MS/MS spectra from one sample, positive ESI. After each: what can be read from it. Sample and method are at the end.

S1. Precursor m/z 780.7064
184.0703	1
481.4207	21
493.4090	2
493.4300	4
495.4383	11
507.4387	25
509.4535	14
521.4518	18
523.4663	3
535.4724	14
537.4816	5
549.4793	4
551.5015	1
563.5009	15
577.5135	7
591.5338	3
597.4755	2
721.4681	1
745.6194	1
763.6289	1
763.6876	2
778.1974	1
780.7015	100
Level 3: TG 45:1 | C48H90O6 | [M+NH4]+. Retention 10.0 min.

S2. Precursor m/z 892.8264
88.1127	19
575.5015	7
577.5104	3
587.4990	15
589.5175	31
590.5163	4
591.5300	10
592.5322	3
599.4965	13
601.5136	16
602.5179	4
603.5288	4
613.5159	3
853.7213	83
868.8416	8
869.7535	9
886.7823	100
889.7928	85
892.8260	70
Not annotated. Retention 10.4 min.

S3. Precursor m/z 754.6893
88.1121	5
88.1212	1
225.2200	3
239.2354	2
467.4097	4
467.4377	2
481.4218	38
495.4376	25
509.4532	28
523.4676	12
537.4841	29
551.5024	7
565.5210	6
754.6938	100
Ion formula C46H92NO6+; adduct and structure open. Class: Glycerolipids. Estimated probability 1.00. Retention 9.9 min.

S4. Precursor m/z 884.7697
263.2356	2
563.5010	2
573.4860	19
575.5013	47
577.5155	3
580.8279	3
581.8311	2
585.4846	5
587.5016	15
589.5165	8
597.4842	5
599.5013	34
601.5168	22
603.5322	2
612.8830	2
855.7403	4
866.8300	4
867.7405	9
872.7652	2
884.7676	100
Main product ions: 601.5168 C39H69O4+, 599.5013 C39H67O4+, 575.5013 C37H67O4+. [M+NH4]+ of TG 53:5, C56H98O6 (rule-based lipid annotation). Sum composition; the individual chains are not resolved. Retention 10.2 min.

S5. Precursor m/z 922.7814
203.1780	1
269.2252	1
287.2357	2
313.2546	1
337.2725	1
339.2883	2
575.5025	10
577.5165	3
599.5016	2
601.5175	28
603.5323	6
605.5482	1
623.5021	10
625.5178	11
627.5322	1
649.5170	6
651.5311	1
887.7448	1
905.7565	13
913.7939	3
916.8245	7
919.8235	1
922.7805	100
Peaks explained: 905.7565 C59H101O6+, 625.5178 C41H69O4+, 623.5021 C41H67O4+, 601.5175 C39H69O4+. Level 3: TG 56:7 | C59H100O6 | [M+NH4]+. Retention 10.3 min.

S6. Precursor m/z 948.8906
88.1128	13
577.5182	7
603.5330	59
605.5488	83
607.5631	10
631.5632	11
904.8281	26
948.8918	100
Fragments: 904.8281 C57H110NO6+, 607.5631 C39H75O4+, 605.5488 C39H73O4+, 577.5182 C37H69O4+. Ion formula C60H118NO6+; adduct and structure open. Class: Glycerolipids. Estimated probability 0.93. Retention 10.9 min.

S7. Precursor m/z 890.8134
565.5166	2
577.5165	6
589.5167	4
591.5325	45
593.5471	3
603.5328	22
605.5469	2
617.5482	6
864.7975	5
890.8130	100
Fragment formulas: 617.5482 C40H73O4+, 603.5328 C39H71O4+, 591.5325 C38H71O4+, 577.5165 C37H69O4+. Level 3: TG 53:2 | C56H104O6 | [M+NH4]+. Retention 10.8 min.

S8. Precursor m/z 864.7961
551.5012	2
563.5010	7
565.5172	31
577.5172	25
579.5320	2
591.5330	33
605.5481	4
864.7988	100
triacylglycerol; TG 51:1; C54H102O6; [M+NH4]+. Retention 10.8 min.

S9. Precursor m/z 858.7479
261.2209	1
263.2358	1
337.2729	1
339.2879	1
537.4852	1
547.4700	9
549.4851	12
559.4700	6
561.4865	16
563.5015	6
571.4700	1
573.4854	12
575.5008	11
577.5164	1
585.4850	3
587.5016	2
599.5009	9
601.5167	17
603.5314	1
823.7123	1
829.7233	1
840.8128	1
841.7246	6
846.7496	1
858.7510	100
Assigned ions: 601.5167 C39H69O4+, 573.4854 C37H65O4+, 561.4865 C36H65O4+, 549.4851 C35H65O4+. Tentative composition C54H100NO6+. Retention 10.2 min.

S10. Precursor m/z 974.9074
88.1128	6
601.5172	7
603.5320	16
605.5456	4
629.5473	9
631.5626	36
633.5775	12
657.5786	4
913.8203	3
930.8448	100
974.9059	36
Assigned ions: 930.8448 C59H112NO6+, 633.5775 C41H77O4+, 631.5626 C41H75O4+, 603.5320 C39H71O4+. Ion formula C62H120NO6+; adduct and structure open. Class: Glycerolipids. Estimated probability 0.92. Retention 10.9 min.

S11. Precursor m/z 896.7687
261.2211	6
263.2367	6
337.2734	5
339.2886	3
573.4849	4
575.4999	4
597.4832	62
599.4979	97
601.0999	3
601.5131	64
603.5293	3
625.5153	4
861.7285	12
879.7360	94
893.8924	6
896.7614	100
Main product ions: 861.7285 C57H97O5+, 597.4832 C39H65O4+, 263.2367 C18H31O+, 261.2211 C18H29O+. The ion is best explained as C57H102NO6+. Retention 10.1 min.

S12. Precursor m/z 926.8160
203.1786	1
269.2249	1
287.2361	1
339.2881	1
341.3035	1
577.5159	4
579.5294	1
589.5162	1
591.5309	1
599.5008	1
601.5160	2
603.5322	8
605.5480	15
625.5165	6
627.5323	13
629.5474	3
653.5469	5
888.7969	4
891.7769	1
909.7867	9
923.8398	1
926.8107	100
Fragments: 909.7867 C59H105O6+, 627.5323 C41H71O4+, 605.5480 C39H73O4+, 603.5322 C39H71O4+. Ion formula C59H108NO6+; adduct and structure open. Class: Glycerolipids. Estimated probability 1.00. Retention 10.6 min.

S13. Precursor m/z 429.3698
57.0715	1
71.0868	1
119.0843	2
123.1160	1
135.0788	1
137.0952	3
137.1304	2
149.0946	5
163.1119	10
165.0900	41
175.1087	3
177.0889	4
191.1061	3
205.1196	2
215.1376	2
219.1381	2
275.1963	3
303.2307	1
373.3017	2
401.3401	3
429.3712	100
Fragments: 165.0900 C10H13O2+, 163.1119 C11H15O+. Ion formula C29H49O2+; adduct and structure open. Class: Prenol lipids. Estimated probability 0.98. Retention 10.2 min.
Ranked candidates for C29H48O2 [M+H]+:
0.26 Cc1c(C)c2c(c(C)c1O)CCC(C)(C=CCC(C)CCCC(C)CCCC(C)C)O2
0.74 something else

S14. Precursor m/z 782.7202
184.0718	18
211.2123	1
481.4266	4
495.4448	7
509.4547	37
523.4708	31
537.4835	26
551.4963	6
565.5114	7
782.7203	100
triacylglycerol; TG 45:0; C48H92O6; [M+NH4]+. Retention 10.2 min.

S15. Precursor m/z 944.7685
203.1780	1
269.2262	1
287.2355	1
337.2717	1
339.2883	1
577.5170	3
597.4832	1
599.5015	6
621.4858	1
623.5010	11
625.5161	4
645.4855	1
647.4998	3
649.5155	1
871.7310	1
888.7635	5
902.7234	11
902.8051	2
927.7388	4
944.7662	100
Peaks explained: 902.7234 C58H96NO6+, 623.5010 C41H67O4+. Ion formula C61H102NO6+; adduct and structure open. Class: Glycerolipids. Estimated probability 1.00. Retention 10.0 min.

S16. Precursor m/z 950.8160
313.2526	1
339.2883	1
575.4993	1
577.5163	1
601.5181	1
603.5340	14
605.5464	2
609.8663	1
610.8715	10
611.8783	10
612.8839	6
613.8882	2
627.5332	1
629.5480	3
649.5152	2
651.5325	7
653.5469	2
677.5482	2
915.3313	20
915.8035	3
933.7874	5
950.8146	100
Peaks explained: 933.7874 C61H105O6+, 651.5325 C43H71O4+, 629.5480 C41H73O4+, 603.5340 C39H71O4+. [M+NH4]+ of TG 58:7, C61H104O6 (rule-based lipid annotation). Sum composition; the individual chains are not resolved. Retention 10.5 min.

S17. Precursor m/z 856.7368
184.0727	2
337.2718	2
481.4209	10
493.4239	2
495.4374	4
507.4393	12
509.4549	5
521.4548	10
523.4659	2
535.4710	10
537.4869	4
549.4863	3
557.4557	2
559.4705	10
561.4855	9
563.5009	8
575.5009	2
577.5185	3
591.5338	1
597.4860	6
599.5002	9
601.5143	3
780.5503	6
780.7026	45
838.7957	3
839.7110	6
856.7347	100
Peaks explained: 780.7026 C48H94NO6+, 559.4705 C36H63O4+, 535.4710 C34H63O4+, 507.4393 C32H59O4+. Ion formula C54H98NO6+; adduct and structure open. Class: Glycerolipids. Estimated probability 0.96. Retention 10.0 min.

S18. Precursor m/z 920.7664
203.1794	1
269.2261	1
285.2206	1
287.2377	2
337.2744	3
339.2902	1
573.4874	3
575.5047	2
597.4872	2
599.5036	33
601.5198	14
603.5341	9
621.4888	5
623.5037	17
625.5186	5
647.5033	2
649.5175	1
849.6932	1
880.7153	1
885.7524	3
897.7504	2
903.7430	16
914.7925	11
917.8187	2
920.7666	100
Assigned ions: 903.7430 C59H99O6+, 623.5037 C41H67O4+, 601.5198 C39H69O4+, 599.5036 C39H67O4+. triacylglycerol; TG 56:8; C59H98O6; [M+NH4]+. Sum composition; the individual chains are not resolved. Retention 10.0 min.

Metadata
Run details: run type: pooled QC
Title: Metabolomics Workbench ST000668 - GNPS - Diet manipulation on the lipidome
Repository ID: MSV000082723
